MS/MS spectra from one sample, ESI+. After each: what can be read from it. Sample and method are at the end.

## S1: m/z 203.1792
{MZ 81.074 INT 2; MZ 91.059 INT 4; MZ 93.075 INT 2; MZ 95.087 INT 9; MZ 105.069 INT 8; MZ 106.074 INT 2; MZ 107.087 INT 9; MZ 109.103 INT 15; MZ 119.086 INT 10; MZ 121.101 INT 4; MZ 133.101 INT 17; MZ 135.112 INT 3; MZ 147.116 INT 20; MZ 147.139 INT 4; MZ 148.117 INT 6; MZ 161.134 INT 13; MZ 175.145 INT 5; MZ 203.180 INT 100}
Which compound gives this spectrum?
Ion formula C15H23+; adduct and structure open. Elutes at 18.5 min.

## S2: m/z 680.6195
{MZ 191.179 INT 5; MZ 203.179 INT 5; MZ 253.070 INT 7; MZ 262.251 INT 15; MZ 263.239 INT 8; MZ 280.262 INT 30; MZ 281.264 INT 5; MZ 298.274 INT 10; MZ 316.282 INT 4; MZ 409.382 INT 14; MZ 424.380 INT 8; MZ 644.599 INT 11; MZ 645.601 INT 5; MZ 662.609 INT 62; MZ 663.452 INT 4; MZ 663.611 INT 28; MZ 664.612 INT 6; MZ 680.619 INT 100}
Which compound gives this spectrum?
Peaks explained: 662.609 C42H80NO4+, 644.599 C42H78NO3+, 298.274 C18H36NO2+, 280.262 C18H34NO+, 263.239 C18H31O+, 262.251 C18H32N+. Formula only (level 4): C42H81NO5, [M+H]+. Elutes at 18.5 min.

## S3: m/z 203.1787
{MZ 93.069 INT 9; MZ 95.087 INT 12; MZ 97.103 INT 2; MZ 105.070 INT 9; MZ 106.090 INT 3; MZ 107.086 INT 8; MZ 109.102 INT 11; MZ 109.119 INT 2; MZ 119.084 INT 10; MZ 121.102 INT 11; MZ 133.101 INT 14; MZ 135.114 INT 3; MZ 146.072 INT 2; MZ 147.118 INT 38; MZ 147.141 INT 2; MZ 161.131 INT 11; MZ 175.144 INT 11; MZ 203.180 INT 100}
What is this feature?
Ion formula C15H23+; adduct and structure open. Elutes at 18.5 min.

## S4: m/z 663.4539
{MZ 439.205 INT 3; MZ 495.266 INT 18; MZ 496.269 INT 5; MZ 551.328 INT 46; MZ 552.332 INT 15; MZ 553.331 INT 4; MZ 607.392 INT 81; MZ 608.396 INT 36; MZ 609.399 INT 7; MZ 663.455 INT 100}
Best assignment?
Main product ions: 607.392 C38H56O4P+, 551.328 C34H48O4P+, 495.266 C30H40O4P+, 439.205 C26H32O4P+. C42H63O4P, seen as [M+H]+. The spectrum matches Tris(2,4-di-tert-butylphenyl)phosphate, CC(C)(C)c1ccc(OP(=O)(Oc2ccc(C(C)(C)C)cc2C(C)(C)C)Oc2ccc(C(C)(C)C)cc2C(C)(C)C)c(C(C)(C)C)c1 (MSI level 2). Compound class: Organic phosphoric acids and derivatives. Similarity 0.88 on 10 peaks. Elutes at 18.6 min.

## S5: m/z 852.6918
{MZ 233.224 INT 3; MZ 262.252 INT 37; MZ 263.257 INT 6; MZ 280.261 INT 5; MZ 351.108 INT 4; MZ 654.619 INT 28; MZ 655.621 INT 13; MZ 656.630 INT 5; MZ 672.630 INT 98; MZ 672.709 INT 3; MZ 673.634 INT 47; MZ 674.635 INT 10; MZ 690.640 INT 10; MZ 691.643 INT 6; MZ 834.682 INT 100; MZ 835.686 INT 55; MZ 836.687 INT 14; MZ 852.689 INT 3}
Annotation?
Likely formula C50H93NO9 ([M+H]+, ion C50H94NO9+). Likely class: Sphingolipids. Elutes at 18.8 min.

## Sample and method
Source: Euphorbia segetalis
MS platform: Maxis II q-TOF
Preparation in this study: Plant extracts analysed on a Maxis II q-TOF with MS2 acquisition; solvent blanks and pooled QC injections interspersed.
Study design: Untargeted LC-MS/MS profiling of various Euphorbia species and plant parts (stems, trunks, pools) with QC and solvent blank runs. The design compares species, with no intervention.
Material: stem
Dataset: Various plant parts
Tags: Euphorbia, LC-MS
MassIVE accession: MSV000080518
